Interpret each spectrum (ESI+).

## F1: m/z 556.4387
strong (>30%): 89.059 [C4H9O2+] 133.085 [C6H13O3+]
medium (5-30%): 57.070 [C4H9+] 71.085 [C5H11+] 73.064 [C4H9O+] 85.101 [C6H13+] 117.090 [C6H13O2+] 177.111 [C8H17O4+] 257.246 [C16H33O2+] 371.225 [C16H35O9+] 539.412 [C28H59O9+]
weak (<5%): 87.044 [C4H7O2+] 97.101 99.116 [C7H15+] 111.116 113.132 169.194 213.220 221.137 301.272 [C18H37O3+] 556.440 [C28H62NO9+ (precursor)]
Call: The ion is C28H62NO9+. Estimated probability 1.00. RT 10.0 min.

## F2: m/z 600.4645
strong (>30%): 89.059 [C4H9O2+] 133.085 [C6H13O3+]
medium (5-30%): 57.070 [C4H9+] 71.085 [C5H11+] 73.064 [C4H9O+] 85.101 [C6H13+] 87.043 [C4H7O2+] 117.090 [C6H13O2+] 177.111 [C8H17O4+] 257.246 [C16H33O2+] 583.438 [C30H63O10+]
weak (<5%): 97.101 [C7H13+] 99.116 [C7H15+] 111.116 [C8H15+] 113.132 [C8H17+] 131.069 [C6H11O3+] 169.194 [C12H25+] 213.220 [C14H29O+] 221.137 [C10H21O5+] 301.272 [C18H37O3+] 415.251 [C18H39O10+] 600.465 [C30H66NO10+ (precursor)]
Call: Neutral formula C30H62O10 ([M+NH4]+); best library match Polidocanol, SMILES CCCCCCCCCCCCOCCOCCOCCOCCOCCOCCOCCOCCOCCO. The spectrum does not place double bonds or branches. RT 10.1 min.

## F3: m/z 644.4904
strong (>30%): 89.059 [C4H9O2+] 133.085 [C6H13O3+]
medium (5-30%): 57.070 [C4H9+] 71.085 [C5H11+] 73.064 [C4H9O+] 85.101 [C6H13+] 87.043 [C4H7O2+] 117.090 [C6H13O2+] 177.111 [C8H17O4+] 257.246 [C16H33O2+] 301.272 [C18H37O3+] 627.465 [C32H67O11+] 644.490 [C32H70NO11+ (precursor)]
weak (<5%): 83.085 97.101 [C7H13+] 99.116 111.116 113.132 169.194 213.220 221.137 [C10H21O5+] 459.276
Call: The ion is C32H70NO11+. Class: Organooxygen compounds. Estimated probability 1.00. RT 10.1 min.

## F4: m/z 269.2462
strong (>30%): 69.070 [C5H9+] 81.069 [C6H9+] 83.085 [C6H11+] 95.085 [C7H11+] 97.101 [C7H13+] 109.101 [C8H13+] 121.100 [C9H13+] 123.116 [C9H15+] 137.132 [C10H17+] 149.132 251.199
medium (5-30%): 57.070 [C4H9+] 71.085 [C5H11+] 85.064 [C5H9O+] 107.085 [C8H11+] 111.116 [C8H15+] 127.111 [C8H15O+] 135.116 [C10H15+] 163.147 191.178 [C14H23+] 233.225 [C17H29+] 269.246 [C17H33O2+ (precursor)]
Call: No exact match. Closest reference: FA 18:1 ([M+H]+ 283.2632), shifted by -14.0157 (-CH2). (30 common, 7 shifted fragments) Formula C17H32O2, [M+H]+. Likely change: one CH2 fewer (demethylated form or lower homolog). The link is tentative. RT 10.1 min.

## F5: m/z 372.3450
strong (>30%): 57.070 [C4H9+] 69.070 [C5H9+] 71.085 [C5H11+] 81.069 [C6H9+] 83.085 [C6H11+] 95.085 [C7H11+] 97.101 [C7H13+] 109.101 [C8H13+] 111.116 [C8H15+] 319.298 354.334 355.318 [C22H43O3+]
medium (5-30%): 55.054 [C4H7+] 67.054 [C5H7+] 85.101 [C6H13+] 121.100 [C9H13+] 123.116 [C9H15+] 125.132 [C9H17+] 175.147 301.287 336.324 337.308 [C22H41O2+]
Call: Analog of FA 22:1 amide; mass difference +34.0055, +H2O2. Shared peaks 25, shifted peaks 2. So [M+H]+ of C22H45NO3. The scaffold is a hypothesis. RT 10.2 min.

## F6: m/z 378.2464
strong (>30%): 129.017 [C5H5O4+] 185.080 [C9H13O4+]
medium (5-30%): 157.012 [C6H5O5+] 259.152 [C13H23O5+] 360.250
weak (<5%): 57.070 [C4H9+ from *CCCC] 89.059 95.085 111.007 [C5H3O3+] 139.002
Call: Neutral formula C18H32O7 ([M+NH4]+); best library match Tributyl citrate, SMILES CCCCOC(=O)CC(O)(CC(=O)OCCCC)C(=O)OCCCC. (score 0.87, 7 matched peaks). RT 10.2 min.

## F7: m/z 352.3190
strong (>30%): 67.054 [C5H7+] 81.069 [C6H9+] 95.085 [C7H11+] 109.101 [C8H13+] 335.292 [C22H39O2+]
medium (5-30%): 57.070 [C4H9+] 69.070 [C5H9+] 71.085 [C5H11+] 83.085 [C6H11+] 93.069 [C7H9+] 97.101 [C7H13+] 107.085 [C8H11+] 121.100 [C9H13+] 123.116 [C9H15+] 135.116 [C10H15+] 137.132 [C10H17+] 141.126 [C9H17O+] 149.132 [C11H17+] 161.132 [C12H17+] 299.272 [C22H35+] 317.282 [C22H37O+] 352.321 [C22H42NO2+ (precursor)]
Call: The ion is C22H42NO2+. Estimated probability 1.00. RT 10.2 min.

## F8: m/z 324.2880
strong (>30%): 67.054 [C5H7+] 81.069 [C6H9+] 95.085 [C7H11+] 109.101 [C8H13+] 307.261 [C20H35O2+]
medium (5-30%): 57.070 [C4H9+] 69.070 [C5H9+] 71.085 [C5H11+] 83.085 [C6H11+] 85.101 [C6H13+] 93.069 [C7H9+] 97.101 [C7H13+] 99.080 [C6H11O+] 107.085 [C8H11+] 113.095 [C7H13O+] 121.101 [C9H13+] 123.116 [C9H15+] 127.111 [C8H15O+] 135.116 [C10H15+] 137.132 [C10H17+] 289.251 [C20H33O+] 324.288 [C20H38NO2+ (precursor)]
Call: The ion is C20H38NO2+. Estimated probability 1.00. RT 10.3 min.

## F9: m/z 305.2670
strong (>30%): 57.070 [C4H9+] 59.049 [C3H7O+] 71.085 [C5H11+]
medium (5-30%): 69.070 [C5H9+] 89.059 90.976 113.132 [C8H17+] 117.090 [C6H13O2+] 137.059
weak (<5%): 55.054 57.033 81.069 83.085 [C6H11+] 85.101 91.054 93.069 95.085 97.101 [C7H13+] 109.100 121.101 213.239 287.236
Call: Ion C17H37O4+, likely [M+H]+ of C17H36O4; structure open. Class: Organooxygen compounds. Estimated probability 0.98. RT 10.3 min.
Possible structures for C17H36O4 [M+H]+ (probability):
CCCCC(CC)COCC(C)OCC(C)OCC(C)O (16%)
2-[2-(2-undecoxyethoxy)ethoxy]ethanol, CCCCCCCCCCCOCCOCCOCCO (15%)
2-[2-[2-(2-ethylhexoxy)propoxy]propoxy]propan-1-ol, CCCCC(CC)COC(C)COC(C)COC(C)CO (7%)
1-[1-(1-octoxypropan-2-yloxy)propan-2-yloxy]propan-2-ol, CCCCCCCCOCC(C)OCC(C)OCC(C)O (5%)
something else (57%)

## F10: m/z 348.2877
strong (>30%): 179.142 [C12H19O+] 331.261 [C22H35O2+] 348.287 [C22H38NO2+ (precursor)]
medium (5-30%): 57.070 [C4H9+] 67.054 [C5H7+] 69.070 [C5H9+] 81.069 [C6H9+] 83.085 [C6H11+] 93.069 [C7H9+] 95.049 [C6H7O+] 95.085 [C7H11+] 105.069 [C8H9+] 107.085 [C8H11+] 109.101 [C8H13+] 119.085 [C9H11+] 121.100 [C9H13+] 131.085 [C10H11+] 133.100 [C10H13+] 147.116 [C11H15+] 205.158 [C14H21O+] 212.163 [C12H22NO2+] 313.251 [C22H33O+]
Call: The ion is C22H38NO2+. Estimated probability 0.99. RT 10.3 min.

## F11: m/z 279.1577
strong (>30%): 149.023 [C8H5O3+]
medium (5-30%): 57.070 67.054 [C5H7+] 81.069 [C6H9+] 95.085 [C7H11+] 109.101 [C8H13+]
weak (<5%): 69.070 [C5H9+] 71.085 83.085 93.069 [C7H9+] 107.085 111.043 121.100 [C9H13+] 123.116 [C9H15+] 135.116 [C10H15+] 153.126 [C10H17O+] 219.056 261.220 279.156 [C16H23O4+ (precursor)]
Call: [M+H]+ of C16H22O4. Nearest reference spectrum Dibutyl phthalate, CCCCOC(=O)c1ccccc1C(=O)OCCCC; the fit is partial, so an isomer is as likely. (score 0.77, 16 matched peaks). RT 10.4 min.

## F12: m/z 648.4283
strong (>30%): 57.070 [C4H9+] 73.028 [C3H5O2+] 89.059 [C4H9O2+] 648.430 [C33H62NO11+ (precursor)]
medium (5-30%): 87.044 [C4H7O2+] 121.064 [C8H9O+] 133.085 [C6H13O3+] 147.080 [C10H11O+] 165.090 [C10H13O2+] 177.111 [C8H17O4+] 205.106 [C9H17O5+] 233.189 [C16H25O+] 277.215 [C18H29O2+] 491.284 603.406 [C32H59O10+]
weak (<5%): 117.054 149.095 161.080 209.115 [C12H17O3+] 221.138 321.242 385.177
Call: Ion C33H62NO11+, likely [M+NH4]+ of C33H58O11; structure open. Class: Benzene and substituted derivatives. Estimated probability 0.93. RT 10.4 min.
Possible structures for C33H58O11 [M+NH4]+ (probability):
CC(C)(C)CC(C)(C)c1ccc(OCCOCCOCCOCCOCCOCCOCCOCCOCCOC=O)cc1 (in silico) (16%)
something else (84%)

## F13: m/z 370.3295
strong (>30%): 67.054 [C5H7+] 81.069 [C6H9+] 95.085 [C7H11+] 109.101 [C8H13+] 328.079 335.292 [C22H39O2+] 352.319 [C22H42NO2+]
medium (5-30%): 57.070 [C4H9+] 69.070 [C5H9+] 71.085 [C5H11+] 83.085 [C6H11+] 91.057 93.069 [C7H9+] 97.101 [C7H13+] 107.085 [C8H11+] 121.101 [C9H13+] 123.116 [C9H15+] 135.116 [C10H15+] 137.132 [C10H17+] 285.008 317.282 [C22H37O+] 355.068
Call: Ion C22H44NO3+, likely [M+H]+ of C22H43NO3; structure open. Estimated probability 0.79. RT 10.4 min.

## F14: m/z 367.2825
strong (>30%): 81.069 [C6H9+] 95.085 [C7H11+] 331.261 [C22H35O2+] 349.271 [C22H37O3+] 350.275
medium (5-30%): 57.070 [C4H9+] 67.054 [C5H7+] 69.070 [C5H9+] 71.085 [C5H11+] 83.085 [C6H11+] 93.069 [C7H9+] 95.049 107.085 [C8H11+] 109.101 [C8H13+] 121.100 [C9H13+] 123.116 [C9H15+] 133.100 [C10H13+] 135.116 [C10H15+] 147.116 [C11H15+] 237.147 [C14H21O3+] 308.265 332.265
Call: Level 3: related to the [M+H-2H2O]+ ion of 8-hydroxy-8-(3-octyloxiran-2-yl)octanoic acid, CCCCCCCCC1OC1C(O)CCCCCCC(=O)O, with +C4H8O2 (+88.0524 Da). 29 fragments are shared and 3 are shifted. Ion formula C22H39O4+. The scaffold is a hypothesis. RT 10.4 min.

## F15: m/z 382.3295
strong (>30%): 67.054 [C5H7+] 69.070 [C5H9+] 81.069 [C6H9+] 83.085 [C6H11+] 95.085 [C7H11+] 97.101 [C7H13+] 109.101 [C8H13+] 121.101 [C9H13+] 123.116 [C9H15+] 301.287 [C22H37+] 319.298 [C22H39O+] 336.324 [C22H42NO+]
medium (5-30%): 55.054 [C4H7+] 57.070 [C4H9+] 71.085 [C5H11+] 93.069 [C7H9+] 107.085 [C8H11+] 111.116 [C8H15+] 133.101 [C10H13+] 135.116 [C10H15+] 137.132 [C10H17+] 175.147 [C13H19+]
Call: The ion is C23H44NO3+. Estimated probability 0.99. RT 10.4 min.

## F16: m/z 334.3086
strong (>30%): 67.054 [C5H7+] 81.069 [C6H9+] 95.085 [C7H11+] 109.101 [C8H13+] 121.100 [C9H13+] 123.116 [C9H15+] 317.282 [C22H37O+] 334.309 [C22H40NO+ (precursor)]
medium (5-30%): 57.070 [C4H9+] 69.070 [C5H9+] 71.896 79.054 [C6H7+] 83.085 [C6H11+] 93.069 [C7H9+] 97.101 [C7H13+] 107.085 [C8H11+] 133.100 [C10H13+] 135.116 [C10H15+] 137.132 [C10H17+] 149.132 [C11H17+] 299.271 [C22H35+] 316.226
Call: The ion is C22H40NO+. Class: Fatty Acyls. Estimated probability 1.00. RT 10.4 min.

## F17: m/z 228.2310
strong (>30%): 81.069 [C6H9+] 83.085 [C6H11+] 95.085 [C7H11+] 109.101 [C8H13+] 175.147 193.158 228.231 [C14H30NO+ (precursor)]
medium (5-30%): 55.054 [C4H7+] 67.054 [C5H7+] 69.070 [C5H9+] 93.069 [C7H9+] 97.064 [C6H9O+] 97.101 [C7H13+] 111.080 [C7H11O+] 119.085 123.116 [C9H15+] 133.100 137.095 147.116 149.132 151.147 [C11H19+] 211.168
Call: The ion is C14H30NO+. Estimated probability 0.97. RT 10.5 min.

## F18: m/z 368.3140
strong (>30%): 57.070 [C4H9+] 67.054 [C5H7+] 71.085 [C5H11+] 81.069 [C6H9+] 95.085 [C7H11+] 109.101 [C8H13+] 121.100 [C9H13+] 226.179 [C13H24NO2+] 333.277 [C22H37O2+]
medium (5-30%): 69.070 [C5H9+] 83.085 [C6H11+] 93.069 [C7H9+] 97.101 [C7H13+] 107.085 [C8H11+] 123.116 [C9H15+] 127.111 [C8H15O+] 133.100 [C10H13+] 135.116 [C10H15+] 141.127 [C9H17O+] 163.147 [C12H19+] 180.174 [C12H22N+] 350.304
Call: Ion C22H42NO3+, likely [M+H]+ of C22H41NO3; structure open. Estimated probability 0.76. RT 10.5 min.

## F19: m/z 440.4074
strong (>30%): 283.262 [C18H35O2+] 340.319 [C21H42NO2+] 440.407 [C27H54NO3+ (precursor)]
medium (5-30%): 57.070 [C4H9+] 62.060 [C2H8NO+] 85.064 [C5H9O+] 89.059 102.091 [C5H12NO+] 300.288 [C18H38NO2+]
weak (<5%): 71.085 [C5H11+] 81.069 83.085 84.080 [C5H10N+] 85.101 87.043 [C4H7O2+] 123.116 [C9H15+] 128.106 133.085 177.111 184.169 372.165 399.192
Call: Ion C27H54NO3+, likely [M+H]+ of C27H53NO3; structure open. Estimated probability 0.97. RT 10.5 min.
Possible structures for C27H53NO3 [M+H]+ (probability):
CCCCCCCCCCCCCCCC(=O)OCCN1C(C)(C)CC(O)CC1(C)C (in silico) (20%)
something else (80%)

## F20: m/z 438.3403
strong (>30%): 87.044 [C4H7O2+] 89.059 [C4H9O2+] 103.038 [C4H7O3+] 121.085 [C5H13O3+] 131.070 [C6H11O3+] 133.085 [C6H13O3+] 207.122 [C9H19O5+] 235.116 [C10H19O6+] 239.147 [C10H23O6+] 253.127 [C10H21O7+]
medium (5-30%): 57.070 [C4H9+] 59.049 [C3H7O+] 71.085 [C5H11+] 85.101 [C6H13+] 103.075 [C5H11O2+] 147.064 [C6H11O4+] 149.022 151.096 [C6H15O4+] 177.111 [C8H17O4+] 371.161 421.350
weak (<5%): 163.095 [C7H15O4+]
Call: Ion C22H48NO7+, likely [M+NH4]+ of C22H44O7; structure open. Class: Carboxylic acids and derivatives. Estimated probability 0.92. RT 10.5 min.
Possible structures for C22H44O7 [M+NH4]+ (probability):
3,6,9,12,15-Pentaoxaheptacosanoicacid, CCCCCCCCCCCCOCCOCCOCCOCCOCC(=O)O (15%)
CCCCCCCCCCCCOC(=O)COCCOCCOCCOCCO (in silico) (4%)
something else (81%)

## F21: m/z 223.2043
strong (>30%): 223.204 [C15H27O+ (precursor)]
medium (5-30%): 69.033 [C4H5O+] 125.095 [C8H13O+] 153.127 [C10H17O+]
weak (<5%): 55.018 [C3H3O+] 57.070 [C4H9+] 69.070 [C5H9+] 71.085 [C5H11+] 79.054 [C6H7+] 81.069 [C6H9+] 83.049 [C5H7O+] 83.085 [C6H11+] 85.101 [C6H13+] 93.069 [C7H9+] 95.085 [C7H11+] 97.064 [C6H9O+] 107.085 [C8H11+] 109.101 [C8H13+] 111.080 [C7H11O+] 121.100 [C9H13+] 135.116 [C10H15+] 165.054
Call: The ion is C15H27O+. Estimated probability 1.00. RT 10.6 min.

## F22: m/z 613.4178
strong (>30%): 259.095 [C15H15O4+] 271.095 [C16H15O4+] 273.111 [C16H17O4+]
medium (5-30%): 241.085 [C15H13O3+] 442.256 [C26H36NO5+]
Call: Ion C36H57N2O6+, likely [M+H]+ of C36H56N2O6; structure open. Class: Benzene and substituted derivatives. Estimated probability 0.96. RT 10.6 min.
Possible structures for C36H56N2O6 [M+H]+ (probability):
COc1cc(CNC(=O)CCCCCCC(C)C)cc(-c2cc(CNC(=O)CCCCCCC(C)C)cc(OC)c2O)c1O (in silico) (20%)
something else (80%)

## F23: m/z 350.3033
strong (>30%): 57.070 [C4H9+] 71.085 [C5H11+] 81.069 [C6H9+] 85.101 [C6H13+] 89.059 95.085 [C7H11+] 151.096 235.204 [C16H27O+] 333.272
medium (5-30%): 67.054 [C5H7+] 69.070 [C5H9+] 79.054 [C6H7+] 83.085 [C6H11+] 93.069 [C7H9+] 99.080 [C6H11O+] 107.085 [C8H11+] 109.101 [C8H13+] 121.101 [C9H13+] 133.085 135.116 [C10H15+] 149.132 [C11H17+] 350.305 [C22H40NO2+ (precursor)]
Call: The ion is C22H40NO2+. Estimated probability 1.00. RT 10.6 min.

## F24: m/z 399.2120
strong (>30%): 315.155 [C17H24NaO4+] 399.213 [C22H32NaO5+ (precursor)]
medium (5-30%): 171.004 336.325
weak (<5%): 67.054 69.070 [C5H9+] 71.085 [C5H11+] 81.070 [C6H9+] 83.085 [C6H11+] 85.064 [C5H9O+] 95.085 [C7H11+] 97.101 [C7H13+] 109.101 [C8H13+] 189.016 296.294 301.287 319.297 358.150
Call: Ion C22H32NaO5+, likely [M+Na]+ of C22H32O5; structure open. Class: Benzene and substituted derivatives. Estimated probability 0.94. RT 10.7 min.
Possible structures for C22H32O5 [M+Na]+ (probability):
1-O-nonyl 2-O-(oxolan-2-ylmethyl) benzene-1,2-dicarboxylate, CCCCCCCCCOC(=O)c1ccccc1C(=O)OCC1CCCO1 (46%)
something else (54%)

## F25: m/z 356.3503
strong (>30%): 338.340 [C22H44NO+] 356.350 [C22H46NO2+ (precursor)]
medium (5-30%): 100.075 [C5H10NO+]
weak (<5%): 73.046 86.059 [C4H8NO+] 91.057 286.007
Call: Ion C22H46NO2+, likely [M+H]+ of C22H45NO2; structure open. Estimated probability 0.98. RT 10.7 min.

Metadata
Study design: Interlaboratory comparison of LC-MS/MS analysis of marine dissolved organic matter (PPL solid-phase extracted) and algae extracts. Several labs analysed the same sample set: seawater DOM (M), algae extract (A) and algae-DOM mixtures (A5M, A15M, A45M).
This injection: run type: pooled QC; method: laboratory 30
Title: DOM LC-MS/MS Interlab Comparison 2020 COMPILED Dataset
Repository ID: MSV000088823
